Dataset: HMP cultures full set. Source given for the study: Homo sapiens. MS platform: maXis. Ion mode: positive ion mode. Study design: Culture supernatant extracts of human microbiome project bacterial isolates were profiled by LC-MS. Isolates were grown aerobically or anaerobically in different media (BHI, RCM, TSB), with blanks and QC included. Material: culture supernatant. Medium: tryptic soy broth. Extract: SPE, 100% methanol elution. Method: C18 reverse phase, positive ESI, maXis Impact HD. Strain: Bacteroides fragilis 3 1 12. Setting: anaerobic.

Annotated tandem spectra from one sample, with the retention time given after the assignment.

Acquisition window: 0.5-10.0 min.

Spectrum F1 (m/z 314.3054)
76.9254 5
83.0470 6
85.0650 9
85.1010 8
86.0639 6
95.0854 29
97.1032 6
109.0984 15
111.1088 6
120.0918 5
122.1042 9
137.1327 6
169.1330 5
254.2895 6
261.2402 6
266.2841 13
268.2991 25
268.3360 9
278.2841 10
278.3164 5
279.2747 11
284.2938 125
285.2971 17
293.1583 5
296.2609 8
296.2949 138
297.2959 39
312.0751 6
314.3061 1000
Ion formula C19H40NO2+; adduct and structure open. Observed at 4.6 min.
Structure candidates for C19H39NO2 [M+H]+, most likely first: 2-amino-1-hydroxynonadecan-3-one, CCCCCCCCCCCCCCCCC(=O)C(N)CO 20%; other 80%
Peak formulas, by exact mass: 85.0650 = C5H9O+; 85.1010 = C6H13+; 95.0854 = C7H11+; 137.1327 = C10H17+; 266.2841 = C18H36N+ (loss of CH4O2); 268.2991 = C18H38N+ (loss of CH2O2); 278.2841 = C19H36N+ (loss of 2 H2O); 284.2938 = C18H38NO+ (loss of CH2O); 296.2949 = C19H38NO+ (loss of H2O); 314.3061 = precursor

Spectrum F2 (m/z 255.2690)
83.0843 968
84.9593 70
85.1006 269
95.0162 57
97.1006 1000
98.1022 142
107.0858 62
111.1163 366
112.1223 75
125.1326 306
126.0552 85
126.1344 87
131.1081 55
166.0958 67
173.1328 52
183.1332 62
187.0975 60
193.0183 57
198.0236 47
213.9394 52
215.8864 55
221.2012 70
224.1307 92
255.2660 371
Ion formula C17H35O+; adduct and structure open. Observed at 6.0 min.
Peak formulas, by exact mass: 83.0843 = C6H11+; 85.1006 = C6H13+; 97.1006 = C7H13+; 111.1163 = C8H15+; 125.1326 = C9H17+; 255.2660 = precursor

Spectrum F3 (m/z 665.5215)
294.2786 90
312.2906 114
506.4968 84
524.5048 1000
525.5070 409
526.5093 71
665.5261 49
Ion C35H74N2O7P+, likely [M+H]+ of C35H73N2O7P; structure open. Class: Organic phosphoric acids and derivatives. Observed at 7.5 min.
Peak formulas, by exact mass: 294.2786 = C19H36NO+; 312.2906 = C19H38NO2+; 524.5048 = C33H66NO3+; 665.5261 = precursor

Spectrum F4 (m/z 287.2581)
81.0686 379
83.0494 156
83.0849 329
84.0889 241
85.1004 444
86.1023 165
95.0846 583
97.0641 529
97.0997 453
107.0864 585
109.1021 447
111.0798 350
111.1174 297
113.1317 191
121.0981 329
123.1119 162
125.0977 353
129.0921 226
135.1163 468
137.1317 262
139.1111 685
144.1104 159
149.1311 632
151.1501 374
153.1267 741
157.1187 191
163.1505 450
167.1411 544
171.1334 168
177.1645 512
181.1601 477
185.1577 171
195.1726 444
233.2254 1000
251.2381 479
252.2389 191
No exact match. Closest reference: 16-hydroxypalmitic acid, O=C(O)CCCCCCCCCCCCCCCO ([M+H]+ 273.2424), shifted by +14.0157 (+CH2). 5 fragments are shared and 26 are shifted. So [M+H]+ of C17H34O3. The link is tentative. Observed at 5.8 min.
Peak formulas, by exact mass: 81.0686 = C6H9+; 83.0849 = C6H11+; 85.1004 = C6H13+; 95.0846 = C7H11+; 97.0641 = C6H9O+; 97.0997 = C7H13+; 107.0864 = C8H11+; 109.1021 = C8H13+; 111.0798 = C7H11O+; 111.1174 = C8H15+; 135.1163 = C10H15+; 137.1317 = C10H17+; 139.1111 = C9H15O+; 149.1311 = C11H17+; 153.1267 = C10H17O+; 233.2254 = C17H29+ (loss of 3 H2O); 251.2381 = C17H31O+ (loss of 2 H2O)

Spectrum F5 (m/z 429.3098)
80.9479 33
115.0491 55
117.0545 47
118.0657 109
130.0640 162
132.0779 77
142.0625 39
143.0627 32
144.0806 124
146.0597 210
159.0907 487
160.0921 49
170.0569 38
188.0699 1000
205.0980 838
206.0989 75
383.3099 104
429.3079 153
Ion C26H41N2O3+, likely [M+H]+ of C26H40N2O3; structure open. Observed at 6.0 min.
Structure candidates for C26H40N2O3 [M+H]+, most likely first: 3-(1H-indol-3-yl)-2-(pentadecanoylamino)propanoic acid, CCCCCCCCCCCCCCC(=O)NC(Cc1c[nH]c2ccccc12)C(=O)O (in silico) 12%; other 88%
Peak formulas, by exact mass: 115.0491 = C4H7N2O2+; 117.0545 = C5H9O3+; 118.0657 = C8H8N+; 130.0640 = C9H8N+; 144.0806 = C10H10N+; 146.0597 = C9H8NO+; 159.0907 = C10H11N2+; 188.0699 = C11H10NO2+; 205.0980 = C11H13N2O2+; 429.3079 = precursor
